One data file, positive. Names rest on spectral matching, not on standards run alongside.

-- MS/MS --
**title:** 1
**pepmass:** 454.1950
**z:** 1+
- 454.1950/100 <C22H29N3NaO6+ (precursor)>
- 307.1263/81 <C13H20N2NaO5+ loss of C9H9NO>
- 194.0424/40 <C7H9NNaO4+>
- 357.1414/14
- 188.0690/10 <C9H11NNaO2+>
- 86.0968/7 <C5H12N+>
- 261.1221/6 <C12H18N2NaO3+ loss of C10H11NO3>
- 309.1245/6 <C18H17N2O3+ loss of C4H12NNaO3>
- 138.0527/5 <C5H9NNaO2+>
- 258.0744/5 <C12H13NNaO4+ loss of C10H16N2O2>
- 307.1667/4
- 392.2771/3
- 240.0626/3
- 341.1148/2
- 212.0690/2
- 74.0970/2
- 227.0804/2
- 237.1231/2
- 198.9722/2
- 289.1184/2
- 180.7814/2
- 66.9208/2
-> Likely formula C22H29N3O6 ([M+Na]+, ion C22H29N3NaO6+). Class: Carboxylic acids and derivatives. Estimated probability 0.94. tR 221 s.

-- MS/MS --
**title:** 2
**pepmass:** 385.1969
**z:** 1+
- 182.0812/100 <C9H12NO3+>
- 210.0760/65 <C10H12NO4+ loss of C8H17NO3>
- 339.1916/45 <C17H27N2O5+ loss of CH2O2>
- 226.1073/32 <C11H16NO4+ loss of C7H13NO3>
- 210.1483/25 <C12H20NO2+ loss of C6H9NO5>
- 341.1709/17 <C16H25N2O6+ loss of C2H4O>
- 210.1107/15
- 138.0913/12 <C8H12NO+>
- 86.0969/11 <C5H12N+>
- 57.0342/11 <C3H5O+>
- 254.1020/9 <C12H16NO5+ loss of C6H13NO2>
- 108.0812/9 <C7H10N+>
- 124.0755/8 <C7H10NO+>
- 208.0966/8 <C11H14NO3+ loss of C7H15NO4>
- 385.1992/7 <C18H29N2O7+ (precursor)>
- 297.1815/7 <C15H25N2O4+ loss of C3H4O3>
- 180.1017/6 <C10H14NO2+>
- 190.0867/6 <C11H12NO2+ loss of C7H17NO5>
- 156.1023/6 <C8H14NO2+>
- 166.0862/6 <C9H12NO2+>
- 164.0704/6 <C9H10NO2+>
- 237.1592/5
- 193.1328/5
- 170.0809/5 <C8H12NO3+>
- 106.0654/5 <C7H8N+>
- 142.0860/4 <C7H12NO2+>
- 80.0498/4 <C5H6N+>
- 236.0914/4 <C12H14NO4+ loss of C6H15NO3>
-> Likely formula C18H28N2O7 ([M+H]+, ion C18H29N2O7+). Class: Carboxylic acids and derivatives. Estimated probability 0.96. tR 228 s.

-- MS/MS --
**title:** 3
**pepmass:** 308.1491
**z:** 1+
- 148.1120/100 <C10H14N+ loss of C6H8O5>
- 82.0658/50 <C5H8N+>
- 110.0603/40 <C6H8NO+ loss of C10H14O4>
- 176.1071/34 <C11H14NO+ loss of C5H8O4>
- 95.0496/29 <C6H7O+>
- 67.0550/27 <C5H7+>
- 113.0597/24 <C6H9O2+ loss of C10H13NO3>
- 72.0814/20 <C4H10N+>
- 280.1548/19 <C15H22NO4+ loss of CO>
- 224.0916/17 <C11H14NO4+ loss of C5H8O>
- 194.1179/12 <C11H16NO2+ loss of C5H6O3>
- 138.0550/11 <C7H8NO2+ loss of C9H14O3>
- 244.1340/8 <C15H18NO2+ loss of CH2O2 + H2O>
- 290.1398/7 <C16H20NO4+ loss of H2O>
- 94.0658/7 <C6H8N+>
- 145.0649/6 <C10H9O+ loss of C6H13NO4>
- 86.0968/5 <C5H12N+>
- 134.0960/5 <C9H12N+ loss of C7H10O5>
- 308.1510/5 <C16H22NO5+ (precursor)>
- 158.0973/5 <C11H12N+ loss of C5H10O5>
- 120.0805/4 <C8H10N+ loss of C8H12O5>
- 146.0599/4 <C9H8NO+ loss of C7H14O4>
- 117.0699/4 <C9H9+ loss of C7H13NO5>
- 118.0865/4 <C5H12NO2+ loss of C11H10O3>
- 98.0606/4 <C5H8NO+>
- 69.0342/4 <C4H5O+>
- 190.1215/4
- 134.0606/4
-> Likely formula C16H21NO5 ([M+H]+, ion C16H22NO5+). Estimated probability 0.84. tR 220 s.

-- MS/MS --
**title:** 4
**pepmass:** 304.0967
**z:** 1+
- 260.1068/100 <C18H14NO+ loss of CO2>
- 304.0963/47 <C19H14NO3+ (precursor)>
- 242.0962/32 <C18H12N+ loss of CH2O3>
- 232.1120/25 <C17H14N+ loss of C2O3>
- 241.0887/21 <C18H11N+•>
- 182.0600/20 <C12H8NO+ loss of C7H6O2>
- 154.0651/16 <C11H8N+ loss of C8H6O3>
- 243.1046/14 <C18H13N+•>
- 259.0988/9
- 230.0964/8 <C17H12N+ loss of C2H2O3>
- 115.0544/5 <C9H7+ loss of C10H7NO3>
- 183.0681/5
- 231.1046/5
- 86.0970/4
- 258.1492/4
- 130.0648/3
- 145.0642/3
- 91.0545/3
- 155.0727/3
- 202.0859/3
- 217.0888/2
- 190.0857/2
- 55.9350/2
- 173.0593/2
- 241.0625/2
- 260.1312/2
- 215.0852/2
- 191.9867/2
-> Ion formula C19H14NO3+; adduct and structure open. Estimated probability 0.96. tR 238 s.

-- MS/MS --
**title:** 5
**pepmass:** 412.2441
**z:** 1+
- 86.0969/100 <C5H12N+>
- 140.0706/82 <C7H10NO2+>
- 116.0709/67 <C5H10NO2+>
- 168.0654/35 <C8H10NO3+>
- 253.1545/28 <C13H21N2O3+ loss of C7H13NO3>
- 70.0657/17 <C4H8N+>
- 219.0365/12
- 132.1018/5 <C6H14NO2+>
- 156.1019/5 <C8H14NO2+>
- 69.0704/4 <C5H9+>
- 74.0970/4
- 112.0758/3
- 303.3280/3
- 120.0654/2
- 153.0946/2
- 54.0347/1
-> Likely formula C20H33N3O6 ([M+H]+, ion C20H34N3O6+). Estimated probability 0.96. tR 223 s.

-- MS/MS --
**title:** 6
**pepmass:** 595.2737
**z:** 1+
- 595.2731/100 <C29H40N4NaO8+ (precursor)>
- 448.2054/90 <C20H31N3NaO7+ loss of C9H9NO>
- 351.1523/30
- 138.0526/16 <C5H9NNaO2+>
- 305.1479/9 <C14H22N2NaO4+>
- 252.0847/8 <C10H15NNaO5+>
- 285.1210/6 <C14H18N2NaO3+>
- 72.0813/5 <C4H10N+>
- 70.0657/5 <C4H8N+>
- 86.0969/4 <C5H12N+>
- 188.0682/4 <C9H11NNaO2+>
- 237.1239/3
- 112.9478/2
- 333.1437/2
- 423.2637/2
- 98.1341/2
- 444.4873/2
-> Likely formula C29H40N4O8 ([M+Na]+, ion C29H40N4NaO8+). Class: Carboxylic acids and derivatives. Estimated probability 0.99. tR 236 s.

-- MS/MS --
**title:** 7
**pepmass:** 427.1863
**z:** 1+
- 216.1018/100 <C13H14NO2+>
- 262.1069/23 <C14H16NO4+ loss of C9H11NO2>
- 120.0809/12 <C8H10N+>
- 244.0973/10 <C14H14NO3+ loss of C9H13NO3>
- 189.0546/6 <C11H9O3+>
- 218.2488/6
- 131.0494/6 <C9H7O+>
- 190.0575/5
- 146.0598/5 <C9H8NO+>
- 234.1337/5 <C10H20NO5+ loss of C13H7NO>
- 233.1291/5 <C13H17N2O2+ loss of C10H10O4>
- 218.2758/5
- 198.0913/4 <C13H12NO+>
- 188.1063/4
- 91.0546/3
- 255.0763/3
- 69.0340/3
- 165.0665/3
- 166.0859/3
- 262.0772/2
- 103.0545/2
- 143.0490/2
- 149.0583/2
- 303.3324/2
- 107.0491/2
- 216.1220/2
- 73.0289/2
- 145.1004/2
-> Likely formula C23H26N2O6 ([M+H]+, ion C23H27N2O6+). Class: Carboxylic acids and derivatives. Estimated probability 0.92. tR 232 s.
Structure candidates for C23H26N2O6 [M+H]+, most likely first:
  O=C(CCCC(=O)NC(Cc1ccccc1)C(=O)O)NC(Cc1ccccc1)C(=O)O (in silico) (0.12)
  something else (0.88)

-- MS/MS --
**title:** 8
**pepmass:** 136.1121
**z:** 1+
- 80.0500/100 <C5H6N+ loss of C4H8>
- 136.1121/47 <C9H14N+ (precursor)>
- 94.0656/14 <C6H8N+ loss of C3H6>
- 109.0110/6
- 69.0704/6 <C5H9+ loss of C4H5N>
- 68.0500/5 <C4H6N+ loss of C5H8>
- 91.0546/5 <C7H7+ loss of C2H7N>
- 114.0756/1
- 72.0324/1
-> Ion formula C9H14N+; adduct and structure open. Estimated probability 1.00. tR 236 s.

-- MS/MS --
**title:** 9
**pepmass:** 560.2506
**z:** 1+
- 159.0916/100 <C10H11N2+>
- 116.0708/61 <C5H10NO2+>
- 70.0657/25 <C4H8N+>
- 187.0865/13 <C11H11N2O+>
- 120.0810/8 <C8H10N+>
- 132.0808/7 <C9H10N+>
- 285.1233/7 <C16H17N2O3+>
- 231.1127/6 <C13H15N2O2+>
- 170.0600/5 <C11H8NO+>
- 130.0651/4
- 169.0760/3
- 114.0551/2
- 445.1853/2
- 302.1499/2
- 144.0806/2
- 84.0447/1
-> Ion formula C30H34N5O6+; adduct and structure open. Class: Carboxylic acids and derivatives. Estimated probability 1.00. tR 222 s.

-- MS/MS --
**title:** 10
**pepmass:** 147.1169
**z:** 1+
- 147.1169/100 <C11H15+ (precursor)>
- 119.0858/55 <C9H11+ loss of C2H4>
- 105.0703/38 <C8H9+ loss of C3H6>
- 91.0575/27
- 73.0474/16
- 119.0494/12
- 79.0547/5 <C6H7+ loss of C5H8>
- 145.1015/5
- 107.0860/4 <C8H11+ loss of C3H4>
- 129.0703/4
- 117.0699/4 <C9H9+ loss of C2H6>
- 67.0550/4 <C5H7+ loss of C6H8>
-> Ion formula C11H15+; adduct and structure open. Estimated probability 1.00. tR 222 s.

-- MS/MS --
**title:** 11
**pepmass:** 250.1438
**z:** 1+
- 120.0810/100 <C8H10N+ loss of C6H10O3>
- 166.0862/49 <C9H12NO2+ loss of C5H8O>
- 57.0706/15 <C4H9+ loss of C10H11NO3>
- 72.0815/12
- 85.0652/9 <C5H9O+ loss of C9H11NO2>
- 118.0868/6
- 105.0701/6
- 204.1017/5
- 81.0337/4
- 149.0595/4 <C9H9O2+ loss of C5H11NO>
- 232.0968/3
- 176.0335/3
- 250.1439/2 <C14H20NO3+ (precursor)>
- 204.1381/2 <C13H18NO+ loss of CH2O2>
- 190.1586/2
- 91.0547/2 <C7H7+ loss of C7H13NO3>
- 131.0488/2 <C9H7O+ loss of C5H13NO2>
- 222.0909/2
- 194.0961/2
- 186.0915/1
- 222.1131/1
- 86.0965/1 <C5H12N+ loss of C9H8O3>
- 103.0542/1 <C8H7+ loss of C6H13NO3>
-> Formula C14H19NO3, ion [M+H]+. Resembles 2-pentanamido-3-phenylpropanoic acid (CCCCC(=O)NC(Cc1ccccc1)C(=O)O) but not peak for peak; possibly an isomer. tR 220 s.

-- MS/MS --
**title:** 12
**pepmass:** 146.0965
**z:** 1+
- 146.0963/100 <C10H12N+ (precursor)>
- 131.0730/29 <C9H9N+•>
- 118.0654/13 <C8H8N+ loss of C2H4>
- 118.0863/8
- 117.0575/6 <C8H7N+•>
- 129.0693/3 <C10H9+ loss of NH3>
- 55.9350/3
- 56.0499/2 <C3H6N+ loss of C7H6>
-> Ion formula C10H12N+; adduct and structure open. May be an in-source fragment. Estimated probability 1.00. tR 235 s.

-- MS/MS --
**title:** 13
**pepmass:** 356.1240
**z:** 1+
- 227.0814/100 <C13H11N2O2+ loss of C5H7NO3>
- 255.0762/78 <C14H11N2O3+ loss of C4H7NO2>
- 120.0808/12 <C8H10N+>
- 338.1098/10
- 181.0760/5 <C12H9N2+ loss of C6H9NO5>
- 222.1682/4
- 74.0967/4
- 310.1128/3
- 146.0600/3
- 166.0864/3
- 209.0703/3
- 227.0554/2
- 228.1385/2
- 227.1079/2
- 292.1356/2
- 292.1030/2
- 222.1963/2
- 107.0490/2
- 86.0968/2
- 194.1168/1
- 255.1013/1
- 312.7702/1
- 174.0922/1
- 135.0451/1
- 69.8873/1
- 205.9217/1
- 266.9472/1
-> Likely formula C18H17N3O5 ([M+H]+, ion C18H18N3O5+). Estimated probability 0.98. tR 233 s.
Structure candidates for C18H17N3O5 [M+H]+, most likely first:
  CC(=O)c1nc(C(=O)NC(C(=O)O)C(C)O)cc2c1[nH]c1ccccc12 (in silico) (0.21)
  something else (0.79)

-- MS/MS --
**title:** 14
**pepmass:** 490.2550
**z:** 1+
- 86.0969/100 <C5H12N+>
- 120.0809/53 <C8H10N+>
- 116.0708/28 <C5H10NO2+>
- 262.1071/24 <C14H16NO4+>
- 234.1123/19 <C13H16NO3+>
- 216.1019/9 <C13H14NO2+>
- 70.0657/7 <C4H8N+>
- 229.1546/5 <C11H21N2O3+>
- 244.0968/5 <C14H14NO3+>
- 69.0704/5 <C5H9+>
- 115.0394/4
- 74.0968/2
- 166.0498/2
- 140.0702/1
- 315.1703/1
- 200.1274/1
-> Ion formula C25H36N3O7+; adduct and structure open. Estimated probability 0.99. tR 223 s.

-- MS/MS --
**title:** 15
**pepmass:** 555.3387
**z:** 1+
- 72.0813/100 <C4H10N+>
- 228.1231/82 <C11H18NO4+>
- 86.0969/55 <C5H12N+>
- 200.1280/39 <C10H18NO3+>
- 327.1911/39 <C16H27N2O5+>
- 116.0709/33 <C5H10NO2+>
- 229.1550/13 <C11H21N2O3+>
- 55.0549/7 <C4H7+>
- 70.0657/6 <C4H8N+>
- 182.1180/4 <C10H16NO2+>
- 185.1651/4
- 115.0398/3
- 299.1960/3
- 277.7279/2
- 331.7957/2
- 229.8438/2
- 220.1086/2
- 51.9895/2
- 114.0552/2
- 228.1442/1
-> Likely formula C27H46N4O8 ([M+H]+, ion C27H47N4O8+). Class: Carboxylic acids and derivatives. Estimated probability 0.98. tR 231 s.

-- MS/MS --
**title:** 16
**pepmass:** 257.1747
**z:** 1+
- 137.1325/100 <C10H17+ loss of C4H8O4>
- 121.1015/53 <C9H13+ loss of C5H12O4>
- 175.1480/43 <C13H19+ loss of CH6O4>
- 111.0807/41 <C7H11O+ loss of C7H14O3>
- 221.1541/29 <C14H21O2+ loss of 2 H2O>
- 147.1167/29 <C11H15+ loss of C3H10O4>
- 203.1428/25 <C14H19O+ loss of 3 H2O>
- 113.0599/25 <C6H9O2+ loss of C8H16O2>
- 155.1434/24 <C10H19O+ loss of C4H6O3>
- 95.0860/23 <C7H11+ loss of C7H14O4>
- 219.1243/22
- 133.1013/21 <C10H13+ loss of C4H12O4>
- 119.0859/17 <C9H11+ loss of C5H14O4>
- 149.0961/17
- 109.1013/17 <C8H13+ loss of C6H12O4>
- 81.0704/14 <C6H9+ loss of C8H16O4>
- 135.1172/14 <C10H15+ loss of C4H10O4>
- 69.0706/13 <C5H9+ loss of C9H16O4>
- 179.1428/13 <C12H19O+ loss of C2H6O3>
- 97.1015/11 <C7H13+ loss of C7H12O4>
- 145.1010/11 <C11H13+ loss of C3H12O4>
- 85.0653/9 <C5H9O+ loss of C9H16O3>
- 105.0704/9 <C8H9+ loss of C6H16O4>
- 83.0860/9 <C6H11+ loss of C8H14O4>
- 57.0705/9 <C4H9+>
- 161.1321/9 <C12H17+ loss of C2H8O4>
- 93.0703/9 <C7H9+ loss of C7H16O4>
- 137.0958/8 <C9H13O+ loss of C5H12O3>
-> Ion formula C14H25O4+; adduct and structure open. Estimated probability 0.99. tR 220 s.

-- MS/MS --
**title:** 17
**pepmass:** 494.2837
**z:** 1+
- 494.2834/100 <C23H41N3NaO7+ (precursor)>
- 381.1995/90 <C17H30N2NaO6+ loss of C6H11NO>
- 267.1678/64 <C12H24N2NaO3+>
- 268.1154/56
- 380.2523/55 <C18H35N3NaO4+ loss of C5H6O3>
- 154.0838/28 <C6H13NNaO2+>
- 250.1055/11 <C11H17NNaO4+>
- 335.1945/9 <C16H28N2NaO4+ loss of C7H13NO3>
- 108.0786/9 <C5H11NNa+>
- 72.0814/8 <C4H10N+>
- 164.0692/7 <C7H11NNaO2+>
- 155.0317/6 <C5H8NaO4+>
- 363.1887/5 <C17H28N2NaO5+ loss of C6H13NO2>
- 86.0968/4 <C5H12N+>
- 249.1221/4 <C11H18N2NaO3+>
- 381.1433/4
- 137.0209/3
- 54.9192/3
- 118.0861/2
- 222.1095/2
- 54.9218/2
- 268.9797/2
- 130.0652/2
- 74.0968/2
- 377.1479/2
- 159.8885/2
- 135.0538/1
-> Likely formula C23H41N3O7 ([M+Na]+, ion C23H41N3NaO7+). Class: Carboxylic acids and derivatives. Estimated probability 0.99. tR 236 s.

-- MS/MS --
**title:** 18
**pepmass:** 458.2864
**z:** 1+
- 86.0969/100 <C5H12N+>
- 72.0814/71 <C4H10N+>
- 228.1231/30 <C11H18NO4+>
- 74.0972/19 <C4H12N+>
- 200.1285/19 <C10H18NO3+>
- 220.1310/19
- 130.0646/14 <C9H8N+>
- 295.1062/11
- 182.1173/11 <C10H16NO2+>
- 231.1693/9
- 323.1007/8
- 114.0548/8 <C5H8NO2+>
- 152.0708/6 <C8H10NO2+>
- 115.0387/6 <C5H7O3+>
- 132.1024/5 <C6H14NO2+>
- 214.1059/5
- 186.1122/5 <C9H16NO3+>
- 339.1887/5
- 69.0704/5 <C5H9+>
- 70.0656/4
- 253.0990/4
- 59.9053/4
- 162.0895/4
-> Likely formula C22H39N3O7 ([M+H]+, ion C22H40N3O7+). Class: Carboxylic acids and derivatives. Estimated probability 0.97. tR 224 s.

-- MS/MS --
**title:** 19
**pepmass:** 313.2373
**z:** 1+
- 57.0705/100 <C4H9+>
- 93.0703/76 <C7H9+>
- 107.0859/59 <C8H11+>
- 81.0704/57 <C6H9+>
- 71.0861/46 <C5H11+>
- 119.0857/45 <C9H11+ loss of C9H22O4>
- 231.2106/45 <C17H27+ loss of CH6O4>
- 95.0860/43 <C7H11+>
- 67.0549/41 <C5H7+>
- 133.1012/38 <C10H13+ loss of C8H20O4>
- 91.0546/36 <C7H7+>
- 141.1274/33 <C9H17O+ loss of C9H16O3>
- 79.0548/28 <C6H7+>
- 277.2160/26 <C18H29O2+ loss of 2 H2O>
- 69.0705/24 <C5H9+>
- 127.1119/24 <C8H15O+ loss of C10H18O3>
- 109.1014/23 <C8H13+>
- 183.1744/21 <C12H23O+ loss of C6H10O3>
- 169.1587/20 <C11H21O+ loss of C7H12O3>
- 105.0702/17 <C8H9+>
- 121.1014/14 <C9H13+ loss of C9H20O4>
- 193.1587/14 <C13H21O+ loss of C5H12O3>
- 123.1169/13 <C9H15+ loss of C9H18O4>
- 147.1170/13 <C11H15+ loss of C7H18O4>
- 143.0705/13 <C7H11O3+ loss of C11H22O>
- 55.0549/13 <C4H7+>
- 83.0861/12 <C6H11+>
- 137.0961/9 <C9H13O+ loss of C9H20O3>
-> Ion formula C18H33O4+; adduct and structure open. Estimated probability 1.00. tR 225 s.

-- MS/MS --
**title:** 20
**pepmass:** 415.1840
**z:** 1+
- 415.1844/100 <C20H28N2NaO6+ (precursor)>
- 268.1154/96 <C11H19NNaO5+ loss of C9H9NO>
- 301.1521/68 <C15H22N2NaO3+ loss of C5H6O3>
- 188.0683/51 <C9H11NNaO2+>
- 219.2309/23
- 302.0996/14 <C14H17NNaO5+ loss of C6H11NO>
- 154.0840/13 <C6H13NNaO2+>
- 155.0316/13 <C5H8NaO4+>
- 142.0650/13 <C10H8N+>
- 86.0970/12 <C5H12N+>
- 219.2051/9
- 222.1248/9 <C14H17NNa+ loss of C6H11NO6>
- 210.0919/5 <C14H12NO+>
- 72.0812/5 <C4H10N+>
- 333.0920/5
- 69.0707/5 <C5H9+>
- 303.3230/5
- 250.1053/5 <C11H17NNaO4+ loss of C9H11NO2>
- 108.0786/5 <C5H11NNa+>
- 238.0849/5 <C13H13NNaO2+ loss of C7H15NO4>
- 140.1546/4
- 398.7005/4
- 69.0070/4
- 194.1437/4
-> Likely formula C20H28N2O6 ([M+Na]+, ion C20H28N2NaO6+). Class: Carboxylic acids and derivatives. Estimated probability 0.96. tR 223 s.

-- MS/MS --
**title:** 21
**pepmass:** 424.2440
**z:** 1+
- 168.1019/100 <C9H14NO2+>
- 116.0708/60 <C5H10NO2+>
- 196.0968/35 <C10H14NO3+>
- 70.0657/24 <C4H8N+>
- 281.1856/11 <C15H25N2O3+ loss of C6H9NO3>
- 263.0815/9
- 114.0551/7 <C5H8NO2+>
- 309.0866/6
- 86.0968/5 <C5H12N+>
- 281.0926/4
- 213.1231/3
- 406.2556/2
- 266.1354/2
- 335.2192/2
- 309.1803/1
- 353.2293/1
- 72.0814/1
-> Likely formula C21H33N3O6 ([M+H]+, ion C21H34N3O6+). Estimated probability 0.95. tR 231 s.

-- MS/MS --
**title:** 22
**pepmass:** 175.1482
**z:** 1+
- 175.1481/100 <C13H19+ (precursor)>
- 133.1013/71 <C10H13+ loss of C3H6>
- 119.0857/52 <C9H11+ loss of C4H8>
- 147.1169/35 <C11H15+ loss of C2H4>
- 129.0700/16
- 105.0703/14 <C8H9+ loss of C5H10>
- 69.0706/12 <C5H9+ loss of C8H10>
- 91.0547/6 <C7H7+ loss of C6H12>
- 55.0548/5 <C4H7+ loss of C9H12>
- 81.0703/4 <C6H9+ loss of C7H10>
- 121.1015/4 <C9H13+ loss of C4H6>
- 131.0858/3 <C10H11+ loss of C3H8>
- 95.0860/3 <C7H11+ loss of C6H8>
- 160.1249/3
- 173.1328/3
- 147.0808/3
- 135.1168/3
- 93.0701/3
- 107.0859/3
- 83.0860/3
- 157.0647/2
- 145.1012/2
- 117.0698/2
- 69.0340/1
- 53.0219/1
-> Ion formula C13H19+; adduct and structure open. Estimated probability 1.00. tR 221 s.
Structure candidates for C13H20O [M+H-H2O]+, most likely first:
  2,5,5-trimethyl-1,3,6,7-tetrahydronaphthalen-2-ol, CC1(O)CC=C2C(=CCCC2(C)C)C1 (0.12)
  CC1=CC2=CC(O)CC(C)(C)C2CC1 (in silico) (0.03)
  something else (0.85)

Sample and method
The study covers: Botrytis cinerea, Bacillus subtilis
Instrument: Q Exactive HF
Preparation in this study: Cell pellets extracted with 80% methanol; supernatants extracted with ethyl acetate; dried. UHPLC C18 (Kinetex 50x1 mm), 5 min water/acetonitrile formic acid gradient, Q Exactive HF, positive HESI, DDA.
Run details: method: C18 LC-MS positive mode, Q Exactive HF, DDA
Data set: Botrytis-Bacillus - Interaction
MassIVE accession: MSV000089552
